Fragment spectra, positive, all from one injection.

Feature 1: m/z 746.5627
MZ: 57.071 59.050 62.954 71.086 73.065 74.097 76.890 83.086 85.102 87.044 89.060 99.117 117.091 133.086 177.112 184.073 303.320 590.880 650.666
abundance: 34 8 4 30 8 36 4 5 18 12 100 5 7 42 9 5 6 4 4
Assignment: Ion formula C37H80NO13+; adduct and structure open. Likely class: Organooxygen compounds. Estimated probability 0.99. Observed at 5.3 min.

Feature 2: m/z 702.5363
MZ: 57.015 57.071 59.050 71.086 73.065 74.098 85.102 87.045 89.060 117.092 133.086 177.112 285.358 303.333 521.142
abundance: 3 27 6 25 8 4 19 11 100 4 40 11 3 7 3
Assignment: Fragments: 133.086 C6H13O3+, 89.060 C4H9O2+, 57.071 C4H9+. Ion C35H76NO12+, likely [M+NH4]+ of C35H72O12; structure open. Likely class: Organooxygen compounds. Estimated probability 0.94. Observed at 5.3 min.
Chance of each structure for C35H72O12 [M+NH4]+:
- CCCCCCCCCCCCCOCCOCCOCCOCCOCCOCCOCCOCCOCCOCCOCCO: 0.30
- CC(C)CCCCCCCCCCOCCOCCOCCOCCOCCOCCOCCOCCOCCOCCOCCO: 0.08
- none of these: 0.62

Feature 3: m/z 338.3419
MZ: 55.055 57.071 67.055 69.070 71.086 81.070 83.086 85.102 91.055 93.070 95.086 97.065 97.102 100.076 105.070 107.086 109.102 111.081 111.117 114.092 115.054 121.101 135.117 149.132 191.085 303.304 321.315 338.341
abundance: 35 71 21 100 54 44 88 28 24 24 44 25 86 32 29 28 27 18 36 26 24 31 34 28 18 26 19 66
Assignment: Peaks explained: 97.102 C7H13+, 83.086 C6H11+, 69.070 C5H9+, 57.071 C4H9+. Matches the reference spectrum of FA 22:1 amide: C22H43NO, ion [M+H]+. Compound class: fatty acid amide. Observed at 5.4 min.

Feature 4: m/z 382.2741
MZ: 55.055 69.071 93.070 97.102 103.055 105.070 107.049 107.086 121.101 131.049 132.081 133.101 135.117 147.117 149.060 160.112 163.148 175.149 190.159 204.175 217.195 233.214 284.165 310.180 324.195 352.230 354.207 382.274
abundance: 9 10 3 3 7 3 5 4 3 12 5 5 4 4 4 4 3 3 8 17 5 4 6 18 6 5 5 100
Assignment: Ion formula C25H36NO2+; adduct and structure open. Estimated probability 0.98. Observed at 5.5 min.

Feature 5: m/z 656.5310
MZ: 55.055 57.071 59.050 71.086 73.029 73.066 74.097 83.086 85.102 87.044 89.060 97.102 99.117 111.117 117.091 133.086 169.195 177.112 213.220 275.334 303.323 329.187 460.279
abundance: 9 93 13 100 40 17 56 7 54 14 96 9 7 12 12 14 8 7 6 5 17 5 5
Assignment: Ion formula C34H74NO10+; adduct and structure open. Likely class: Organooxygen compounds. Estimated probability 1.00. Observed at 5.6 min.

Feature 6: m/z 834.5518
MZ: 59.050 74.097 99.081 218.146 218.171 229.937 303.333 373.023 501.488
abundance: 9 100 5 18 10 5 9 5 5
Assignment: Not annotated. Observed at 5.6 min.

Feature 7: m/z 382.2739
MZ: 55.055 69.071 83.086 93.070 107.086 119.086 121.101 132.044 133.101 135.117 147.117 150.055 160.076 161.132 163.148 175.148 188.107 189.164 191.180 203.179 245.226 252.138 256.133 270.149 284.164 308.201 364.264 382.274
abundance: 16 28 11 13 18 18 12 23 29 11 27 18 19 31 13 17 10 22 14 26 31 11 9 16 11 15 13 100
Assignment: Ion formula probably C25H36NO2+. Estimated probability 0.82. Observed at 5.6 min.

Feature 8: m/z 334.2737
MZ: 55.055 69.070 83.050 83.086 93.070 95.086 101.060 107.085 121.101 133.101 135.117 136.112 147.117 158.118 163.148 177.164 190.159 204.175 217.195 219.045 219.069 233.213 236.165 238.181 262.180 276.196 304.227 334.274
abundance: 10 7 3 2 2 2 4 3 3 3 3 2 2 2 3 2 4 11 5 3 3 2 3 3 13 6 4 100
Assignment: Assigned ions: 276.196 C17H26NO2+, 262.180 C16H24NO2+, 217.195 C16H25+, 204.175 C14H22N+, 69.070 C5H9+, 55.055 C4H7+. Ion formula C21H36NO2+; adduct and structure open. Estimated probability 0.98. Observed at 5.7 min.

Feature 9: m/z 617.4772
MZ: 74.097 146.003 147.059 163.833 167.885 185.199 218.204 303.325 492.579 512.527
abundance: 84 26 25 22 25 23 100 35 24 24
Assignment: No confident match or formula. Observed at 5.8 min.

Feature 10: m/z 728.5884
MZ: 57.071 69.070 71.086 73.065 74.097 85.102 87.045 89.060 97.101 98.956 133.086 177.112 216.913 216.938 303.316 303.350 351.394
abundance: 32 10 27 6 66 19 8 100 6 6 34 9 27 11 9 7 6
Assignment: Ion formula C38H82NO11+; adduct and structure open. Likely class: Organooxygen compounds. Estimated probability 0.94. Observed at 6.0 min.

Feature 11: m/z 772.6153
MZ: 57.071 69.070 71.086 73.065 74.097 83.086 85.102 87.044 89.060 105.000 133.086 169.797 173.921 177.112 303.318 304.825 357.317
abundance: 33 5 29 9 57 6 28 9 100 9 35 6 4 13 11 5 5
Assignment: Ion formula C40H86NO12+; adduct and structure open. Likely class: Organooxygen compounds. Estimated probability 0.95. Observed at 6.0 min.

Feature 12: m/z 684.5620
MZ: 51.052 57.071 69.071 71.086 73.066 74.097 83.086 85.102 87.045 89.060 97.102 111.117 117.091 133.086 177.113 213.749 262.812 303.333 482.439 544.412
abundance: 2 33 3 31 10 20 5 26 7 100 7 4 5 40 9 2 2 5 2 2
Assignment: Ion formula C36H78NO10+; adduct and structure open. Likely class: Organooxygen compounds. Estimated probability 0.99. Observed at 6.1 min.

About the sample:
Source: Staphylococcus
MS platform: Q Exactive HF
Preparation in this study: Butanol extraction of culture supernatant; LC-MS/MS on Q Exactive HF.
Sample metadata: medium: BHI
Project: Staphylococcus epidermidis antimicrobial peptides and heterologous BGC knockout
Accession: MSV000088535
